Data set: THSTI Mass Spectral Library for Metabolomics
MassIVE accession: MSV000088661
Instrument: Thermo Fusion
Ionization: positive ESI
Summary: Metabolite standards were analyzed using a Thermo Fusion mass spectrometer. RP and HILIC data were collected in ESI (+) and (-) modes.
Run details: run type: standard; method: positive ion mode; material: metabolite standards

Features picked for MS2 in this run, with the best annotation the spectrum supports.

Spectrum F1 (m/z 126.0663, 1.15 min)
**++++ (over 50%)** 126.0660 [C5H8N3O+ precursor]
**+++ (20 to 50%)** 109.0395 [C5H5N2O+ loss of NH3]
**++ (5 to 20%)** 81.0447 [C4H5N2+ loss of CH3NO] 83.0603 [C4H7N2+ loss of HNCO] 108.0555 [C5H6N3+ loss of H2O]
**+ (up to 5%)** 71.0240 82.0287 [C4H4NO+ loss of CH4N2]
ID: Neutral formula C5H7N3O ([M+H]+); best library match 5-methylcytosine, SMILES Cc1cnc(O)[nH]c1=N.

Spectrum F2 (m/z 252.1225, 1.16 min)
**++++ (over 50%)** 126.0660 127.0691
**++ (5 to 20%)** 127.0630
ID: Not annotated.

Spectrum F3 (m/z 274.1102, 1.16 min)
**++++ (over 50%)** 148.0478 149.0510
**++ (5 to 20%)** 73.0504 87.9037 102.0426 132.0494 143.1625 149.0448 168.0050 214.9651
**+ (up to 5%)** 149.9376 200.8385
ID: Unassigned.

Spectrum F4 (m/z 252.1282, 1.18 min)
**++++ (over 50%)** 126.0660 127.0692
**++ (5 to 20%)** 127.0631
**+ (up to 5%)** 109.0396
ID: No confident match or formula.

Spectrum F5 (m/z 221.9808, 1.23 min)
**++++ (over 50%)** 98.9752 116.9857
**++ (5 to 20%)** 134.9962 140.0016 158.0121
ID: No annotation.

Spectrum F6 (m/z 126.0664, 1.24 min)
**++++ (over 50%)** 126.0660 [C5H8N3O+ precursor]
**+++ (20 to 50%)** 109.0395 [C5H5N2O+ loss of NH3]
**++ (5 to 20%)** 81.0447 [C4H5N2+ loss of CH3NO] 83.0603 [C4H7N2+ loss of HNCO] 108.0555 [C5H6N3+ loss of H2O]
**+ (up to 5%)** 82.0287 [C4H4NO+ loss of CH4N2]
ID: [M+H]+, C5H7N3O, N=c1[nH]c(O)ncc1C, 5-methylcytosine [level 2] Co-elutes with F4, which gives this ion as a fragment: possibly formed in the source.

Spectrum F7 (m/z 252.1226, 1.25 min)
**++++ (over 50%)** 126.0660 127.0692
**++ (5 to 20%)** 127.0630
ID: Unknown.

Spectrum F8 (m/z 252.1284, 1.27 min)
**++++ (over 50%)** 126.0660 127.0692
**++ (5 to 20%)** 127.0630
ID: Unknown.

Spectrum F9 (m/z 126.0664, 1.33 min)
**++++ (over 50%)** 126.0660 [C5H8N3O+ precursor]
**+++ (20 to 50%)** 109.0395 [C5H5N2O+ loss of NH3]
**++ (5 to 20%)** 81.0446 [C4H5N2+ loss of CH3NO] 83.0603 [C4H7N2+ loss of HNCO] 108.0555 [C5H6N3+ loss of H2O]
**+ (up to 5%)** 71.0238 82.0287 [C4H4NO+ loss of CH4N2]
ID: Composition C5H8N3O+; not identified further. Confidence 1.00.

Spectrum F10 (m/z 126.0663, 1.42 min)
**++++ (over 50%)** 126.0660 [C5H8N3O+ precursor]
**+++ (20 to 50%)** 109.0395 [C5H5N2O+ loss of NH3]
**++ (5 to 20%)** 81.0447 [C4H5N2+ loss of CH3NO] 83.0603 [C4H7N2+ loss of HNCO] 108.0557 [C5H6N3+ loss of H2O]
**+ (up to 5%)** 57.0874 71.0121 72.0079 78.8868 82.0285 [C4H4NO+ loss of CH4N2] 121.9319
ID: Putatively 5-methylcytosine (C5H7N3O, [M+H]+): Cc1cnc(O)[nH]c1=N

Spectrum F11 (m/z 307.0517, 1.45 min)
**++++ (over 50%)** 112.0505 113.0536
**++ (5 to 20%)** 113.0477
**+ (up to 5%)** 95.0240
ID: Unknown.

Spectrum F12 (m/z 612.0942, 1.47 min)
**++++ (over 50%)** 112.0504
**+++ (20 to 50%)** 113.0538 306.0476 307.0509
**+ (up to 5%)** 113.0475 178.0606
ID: No annotation.

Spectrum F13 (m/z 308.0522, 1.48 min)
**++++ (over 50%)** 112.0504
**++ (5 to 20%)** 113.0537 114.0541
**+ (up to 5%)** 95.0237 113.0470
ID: Not annotated.

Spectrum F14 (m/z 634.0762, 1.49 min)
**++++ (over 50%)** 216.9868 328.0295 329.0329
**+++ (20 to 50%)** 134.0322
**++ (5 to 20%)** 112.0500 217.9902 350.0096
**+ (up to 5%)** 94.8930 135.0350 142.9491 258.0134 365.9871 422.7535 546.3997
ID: No confident match or formula.

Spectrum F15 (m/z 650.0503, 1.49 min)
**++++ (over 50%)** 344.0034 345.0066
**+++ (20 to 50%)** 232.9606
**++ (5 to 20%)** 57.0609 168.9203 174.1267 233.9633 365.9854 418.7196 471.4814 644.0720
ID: No annotation.

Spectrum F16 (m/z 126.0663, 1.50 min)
**++++ (over 50%)** 126.0660 [C5H8N3O+ precursor]
**+++ (20 to 50%)** 109.0395 [C5H5N2O+ loss of NH3]
**++ (5 to 20%)** 81.0445 [C4H5N2+ loss of CH3NO] 82.0286 [C4H4NO+ loss of CH4N2] 83.0603 [C4H7N2+ loss of HNCO] 108.0554 [C5H6N3+ loss of H2O]
**+ (up to 5%)** 120.9506
ID: [M+H]+ of 5-methylcytosine (C5H7N3O); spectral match. Cc1cnc(O)[nH]c1=N

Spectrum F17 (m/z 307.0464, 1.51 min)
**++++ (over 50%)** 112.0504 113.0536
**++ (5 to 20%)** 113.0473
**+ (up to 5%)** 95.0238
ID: Unknown.

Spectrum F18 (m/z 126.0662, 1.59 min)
**++++ (over 50%)** 126.0659 [C5H8N3O+ precursor]
**+++ (20 to 50%)** 109.0396 [C5H5N2O+ loss of NH3]
**++ (5 to 20%)** 81.0447 [C4H5N2+ loss of CH3NO] 82.0285 [C4H4NO+ loss of CH4N2] 83.0602 [C4H7N2+ loss of HNCO] 108.0553 [C5H6N3+ loss of H2O]
**+ (up to 5%)** 76.0601
ID: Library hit: 5-methylcytosine; C5H7N3O; [M+H]+; Cc1cnc(O)[nH]c1=N.

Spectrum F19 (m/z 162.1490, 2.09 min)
**++++ (over 50%)** 144.1379 [C8H18NO+ loss of H2O] 162.1485 [C8H20NO2+ precursor]
**+++ (20 to 50%)** 85.0647 [C5H9O+ loss of C3H11NO]
**++ (5 to 20%)** 67.0541 [C5H7+ loss of C3H13NO2] 156.0175
ID: Composition C8H20NO2+; not identified further. Confidence 0.98.

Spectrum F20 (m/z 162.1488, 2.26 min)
**++++ (over 50%)** 144.1380 [C8H18NO+ loss of H2O] 162.1483 [C8H20NO2+ precursor]
**+++ (20 to 50%)** 85.0647 [C5H9O+ loss of C3H11NO]
**++ (5 to 20%)** 67.0540 [C5H7+ loss of C3H13NO2]
**+ (up to 5%)** 88.9653 92.0387 154.1246
ID: Composition C8H20NO2+; not identified further. Confidence 0.98.

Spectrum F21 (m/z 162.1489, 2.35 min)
**++++ (over 50%)** 144.1380 [C8H18NO+ loss of H2O] 162.1485 [C8H20NO2+ precursor]
**+++ (20 to 50%)** 85.0648 [C5H9O+ loss of C3H11NO]
**++ (5 to 20%)** 67.0540 [C5H7+ loss of C3H13NO2]
**+ (up to 5%)** 57.9378 70.9107 78.0154 123.9590 129.1522
ID: Composition C8H20NO2+; not identified further. Confidence 0.98.

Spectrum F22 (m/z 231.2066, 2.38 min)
**++++ (over 50%)** 84.0807 [C5H10N+] 130.0860 [C6H12NO2+]
**+++ (20 to 50%)** 172.1327 [C9H18NO2+ loss of C3H9N]
**++ (5 to 20%)** 231.2059 [C12H27N2O2+ precursor]
ID: Composition C12H27N2O2+; not identified further. Confidence 0.98.

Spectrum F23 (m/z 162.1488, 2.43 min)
**++++ (over 50%)** 144.1379 [C8H18NO+ loss of H2O] 162.1484 [C8H20NO2+ precursor]
**+++ (20 to 50%)** 85.0648 [C5H9O+ loss of C3H11NO]
**++ (5 to 20%)** 67.0540 [C5H7+ loss of C3H13NO2] 90.0235 125.8568
ID: Composition C8H20NO2+; not identified further. Confidence 0.98.

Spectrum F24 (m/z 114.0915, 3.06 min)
**++++ (over 50%)** 114.0912 [C6H12NO+ precursor]
**++ (5 to 20%)** 79.0542 [C6H7+ loss of H2O + NH3] 96.0807 [C6H10N+ loss of H2O]
**+ (up to 5%)** 63.9280 95.0490 96.0838 97.0644 [C6H9O+ loss of NH3]
ID: Composition C6H12NO+; not identified further. Confidence 1.00.

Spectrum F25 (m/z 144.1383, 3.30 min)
**++++ (over 50%)** 85.0647 [C5H9O+ loss of C3H9N] 144.1379 [C8H18NO+ precursor]
**++ (5 to 20%)** 67.0542 [C5H7+ loss of C3H11NO]
ID: Composition C8H18NO+; not identified further. Confidence 1.00.

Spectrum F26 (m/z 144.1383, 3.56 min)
**++++ (over 50%)** 85.0647 [C5H9O+ loss of C3H9N] 144.1380 [C8H18NO+ precursor]
**++ (5 to 20%)** 67.0542 [C5H7+ loss of C3H11NO]
ID: Composition C8H18NO+; not identified further. Confidence 1.00.

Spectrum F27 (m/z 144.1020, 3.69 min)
**++++ (over 50%)** 85.0647 [C5H9O+ loss of C2H5NO]
**+++ (20 to 50%)** 67.0542 [C5H7+ loss of C2H7NO2]
**++ (5 to 20%)** 84.0807 [C5H10N+ loss of C2H4O2]
ID: Composition C7H14NO2+; not identified further. Confidence 1.00.

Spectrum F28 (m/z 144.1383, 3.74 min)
**++++ (over 50%)** 85.0647 [C5H9O+ loss of C3H9N] 144.1380 [C8H18NO+ precursor]
**+++ (20 to 50%)** 67.0542 [C5H7+ loss of C3H11NO]
**++ (5 to 20%)** 84.0807 [C5H10N+ loss of C3H8O]
ID: Composition C8H18NO+; not identified further. Confidence 1.00.

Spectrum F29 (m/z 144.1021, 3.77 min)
**++++ (over 50%)** 85.0647 [C5H9O+ loss of C2H5NO]
**+++ (20 to 50%)** 67.0542 [C5H7+ loss of C2H7NO2]
**++ (5 to 20%)** 84.0806 [C5H10N+ loss of C2H4O2]
ID: Composition C7H14NO2+; not identified further. Confidence 1.00.

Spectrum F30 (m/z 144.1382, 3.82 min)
**++++ (over 50%)** 85.0647 [C5H9O+ loss of C3H9N] 144.1379 [C8H18NO+ precursor]
**+++ (20 to 50%)** 67.0542 [C5H7+ loss of C3H11NO]
**++ (5 to 20%)** 84.0807 [C5H10N+ loss of C3H8O]
ID: Composition C8H18NO+; not identified further. Confidence 1.00.

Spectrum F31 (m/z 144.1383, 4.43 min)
**++++ (over 50%)** 85.0647 [C5H9O+ loss of C3H9N] 144.1380 [C8H18NO+ precursor]
**++ (5 to 20%)** 67.0542 [C5H7+ loss of C3H11NO]
ID: Composition C8H18NO+; not identified further. Confidence 1.00.

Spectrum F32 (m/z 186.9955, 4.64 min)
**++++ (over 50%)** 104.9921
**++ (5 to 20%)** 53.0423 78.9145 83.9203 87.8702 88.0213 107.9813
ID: Unassigned.

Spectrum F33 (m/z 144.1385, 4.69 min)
**++++ (over 50%)** 85.0647 [C5H9O+ loss of C3H9N] 144.1380 [C8H18NO+ precursor]
**++ (5 to 20%)** 67.0542 [C5H7+ loss of C3H11NO]
ID: Composition C8H18NO+; not identified further. Confidence 1.00.
